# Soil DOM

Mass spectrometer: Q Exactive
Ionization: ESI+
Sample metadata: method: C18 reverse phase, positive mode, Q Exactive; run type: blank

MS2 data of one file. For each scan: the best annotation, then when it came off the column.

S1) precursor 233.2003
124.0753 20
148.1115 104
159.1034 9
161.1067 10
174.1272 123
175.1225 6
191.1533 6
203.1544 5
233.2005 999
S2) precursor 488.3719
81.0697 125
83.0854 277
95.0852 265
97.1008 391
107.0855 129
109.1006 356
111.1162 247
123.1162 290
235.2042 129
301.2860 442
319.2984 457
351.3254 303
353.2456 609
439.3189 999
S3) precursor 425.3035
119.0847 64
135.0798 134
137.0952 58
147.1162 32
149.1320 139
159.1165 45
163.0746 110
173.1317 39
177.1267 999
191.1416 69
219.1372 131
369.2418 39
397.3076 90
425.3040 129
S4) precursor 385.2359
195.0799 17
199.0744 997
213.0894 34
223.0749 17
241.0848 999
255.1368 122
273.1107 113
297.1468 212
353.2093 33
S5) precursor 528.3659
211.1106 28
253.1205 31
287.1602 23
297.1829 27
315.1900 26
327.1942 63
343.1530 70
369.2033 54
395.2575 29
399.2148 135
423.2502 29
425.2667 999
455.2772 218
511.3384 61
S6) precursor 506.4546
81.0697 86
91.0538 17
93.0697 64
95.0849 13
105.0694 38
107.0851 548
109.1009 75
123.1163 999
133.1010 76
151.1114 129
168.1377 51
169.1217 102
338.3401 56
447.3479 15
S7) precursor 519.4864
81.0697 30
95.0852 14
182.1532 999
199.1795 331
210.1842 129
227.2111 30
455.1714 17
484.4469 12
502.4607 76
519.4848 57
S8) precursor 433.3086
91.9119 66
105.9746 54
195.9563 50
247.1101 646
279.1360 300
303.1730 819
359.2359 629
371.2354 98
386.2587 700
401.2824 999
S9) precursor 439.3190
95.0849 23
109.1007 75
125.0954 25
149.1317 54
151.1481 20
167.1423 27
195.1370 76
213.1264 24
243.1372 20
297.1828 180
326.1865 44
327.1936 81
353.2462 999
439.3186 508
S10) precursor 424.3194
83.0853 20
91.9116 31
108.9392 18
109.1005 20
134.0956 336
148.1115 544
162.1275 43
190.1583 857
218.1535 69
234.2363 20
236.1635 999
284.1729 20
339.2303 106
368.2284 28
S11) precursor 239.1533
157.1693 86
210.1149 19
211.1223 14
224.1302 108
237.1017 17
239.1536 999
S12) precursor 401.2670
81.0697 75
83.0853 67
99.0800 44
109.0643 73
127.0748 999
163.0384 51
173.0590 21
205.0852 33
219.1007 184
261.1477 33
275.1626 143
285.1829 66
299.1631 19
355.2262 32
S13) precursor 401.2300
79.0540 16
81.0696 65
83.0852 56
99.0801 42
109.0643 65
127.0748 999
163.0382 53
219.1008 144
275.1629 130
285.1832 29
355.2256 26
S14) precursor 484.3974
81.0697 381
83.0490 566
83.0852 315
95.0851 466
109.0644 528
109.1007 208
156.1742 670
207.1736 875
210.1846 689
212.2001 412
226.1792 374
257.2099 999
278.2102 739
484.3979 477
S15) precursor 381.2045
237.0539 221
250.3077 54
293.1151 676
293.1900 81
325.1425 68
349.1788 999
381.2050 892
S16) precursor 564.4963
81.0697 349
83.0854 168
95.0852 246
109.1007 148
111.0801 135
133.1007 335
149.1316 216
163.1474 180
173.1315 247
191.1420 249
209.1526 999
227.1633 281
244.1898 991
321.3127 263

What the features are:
S1 (233.2003): Likely formula C15H24N2 ([M+H]+, ion C15H25N2+). tR 13.3 min.
Peaks:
233.2005 C15H25N2+ (precursor)
191.1533 C12H19N2+
175.1225 C11H15N2+
174.1272 C12H16N+
161.1067 C10H13N2+
148.1115 C10H14N+
S2 (488.3719): Ion formula C30H50NO4+; adduct and structure open. tR 11.8 min.
Peaks:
439.3189 C29H43O3+
351.3254 C23H43O2+
319.2984 C22H39O+
235.2042 C16H27O+
123.1162 C9H15+
111.1162 C8H15+
109.1006 C8H13+
107.0855 C8H11+
97.1008 C7H13+
95.0852 C7H11+
83.0854 C6H11+
81.0697 C6H9+
S3 (425.3035): Ion formula probably C28H41O3+. tR 12.3 min.
Peaks:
425.3040 C28H41O3+ (precursor)
397.3076 C27H41O2+
219.1372 C14H19O2+
191.1416 C13H19O+
177.1267 C12H17O+
163.0746 C10H11O2+
159.1165 C12H15+
149.1320 C11H17+
137.0952 C9H13O+
135.0798 C9H11O+
119.0847 C9H11+
S4 (385.2359): Ion formula C24H33O4+; adduct and structure open. Class: Benzene and substituted derivatives. tR 11.9 min.
Peaks:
297.1468 C19H21O3+
273.1107 C16H17O4+
255.1368 C17H19O2+
241.0848 C15H13O3+
199.0744 C13H11O2+
S5 (528.3659): Ion formula probably C32H50NO5+. tR 11.9 min.
Peaks:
511.3384 C32H47O5+
455.2772 C28H39O5+
425.2667 C27H37O4+
399.2148 C24H31O5+
369.2033 C23H29O4+
343.1530 C20H23O5+
327.1942 C21H27O3+
S6 (506.4546): Ion formula C32H60NO3+; adduct and structure open. tR 12.5 min.
Peaks:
338.3401 C22H44NO+
169.1217 C10H17O2+
168.1377 C10H18NO+
151.1114 C10H15O+
133.1010 C10H13+
123.1163 C9H15+
109.1009 C8H13+
107.0851 C8H11+
93.0697 C7H9+
81.0697 C6H9+
S7 (519.4864): Ion formula probably C33H63N2O2+. tR 12.4 min.
Peaks:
519.4848 C33H63N2O2+ (precursor)
502.4607 C33H60NO2+
210.1842 C13H24NO+
199.1795 C11H23N2O+
182.1532 C11H20NO+
S8 (433.3086): The ion is best explained as C30H41O2+. tR 11.7 min.
Peaks:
401.2824 C29H37O+
386.2587 C28H34O+•
371.2354 C27H31O+
359.2359 C26H31O+
303.1730 C22H23O+
279.1360 C19H19O2+
247.1101 C18H15O+
S9 (439.3190): Ion formula C29H43O3+; adduct and structure open. tR 11.8 min.
Peaks:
439.3186 C29H43O3+ (precursor)
353.2462 C24H33O2+
327.1936 C21H27O3+
297.1828 C20H25O2+
195.1370 C12H19O2+
149.1317 C11H17+
109.1007 C8H13+
S10 (424.3194): Ion formula probably C28H42NO2+. tR 11.8 min.
Peaks:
339.2303 C23H31O2+
236.1635 C14H22NO2+
218.1535 C14H20NO+
190.1583 C13H20N+
162.1275 C11H16N+
148.1115 C10H14N+
134.0956 C9H12N+
S11 (239.1533): Ion formula C16H19N2+; adduct and structure open. tR 13.3 min.
Peaks:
239.1536 C16H19N2+ (precursor)
224.1302 C15H16N2+•
211.1223 C14H15N2+
210.1149 C14H14N2+•
S12 (401.2670): Likely formula C25H36O4 ([M+H]+, ion C25H37O4+). tR 11.6 min.
Peaks:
285.1829 C19H25O2+
275.1626 C17H23O3+
219.1007 C13H15O3+
163.0384 C9H7O3+
127.0748 C7H11O2+
109.0643 C7H9O+
99.0800 C6H11O+
83.0853 C6H11+
81.0697 C6H9+
S13 (401.2300): Ion formula C24H33O5+; adduct and structure open. Class: Benzene and substituted derivatives. tR 11.6 min.
Peaks:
275.1629 C17H23O3+
219.1008 C13H15O3+
163.0382 C9H7O3+
127.0748 C7H11O2+
109.0643 C7H9O+
99.0801 C6H11O+
83.0852 C6H11+
81.0696 C6H9+
S14 (484.3974): Ion formula probably C28H54NO5+. tR 11.6 min.
Peaks:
484.3979 C28H54NO5+ (precursor)
257.2099 C15H29O3+
226.1792 C13H24NO2+
212.2001 C13H26NO+
210.1846 C13H24NO+
207.1736 C14H23O+
156.1742 C10H22N+
109.1007 C8H13+
109.0644 C7H9O+
95.0851 C7H11+
83.0852 C6H11+
83.0490 C5H7O+
81.0697 C6H9+
S15 (381.2045): Ion formula C24H29O4+; adduct and structure open. tR 12.6 min.
Peaks:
381.2050 C24H29O4+ (precursor)
349.1788 C23H25O3+
325.1425 C20H21O4+
293.1151 C19H17O3+
237.0539 C15H9O3+
S16 (564.4963): Ion formula probably C35H66NO4+. tR 12.5 min.
Peaks:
321.3127 C22H41O+
244.1898 C13H26NO3+
227.1633 C13H23O3+
209.1526 C13H21O2+
191.1420 C13H19O+
173.1315 C13H17+
163.1474 C12H19+
149.1316 C11H17+
133.1007 C10H13+
111.0801 C7H11O+
109.1007 C8H13+
95.0852 C7H11+
83.0854 C6H11+
81.0697 C6H9+
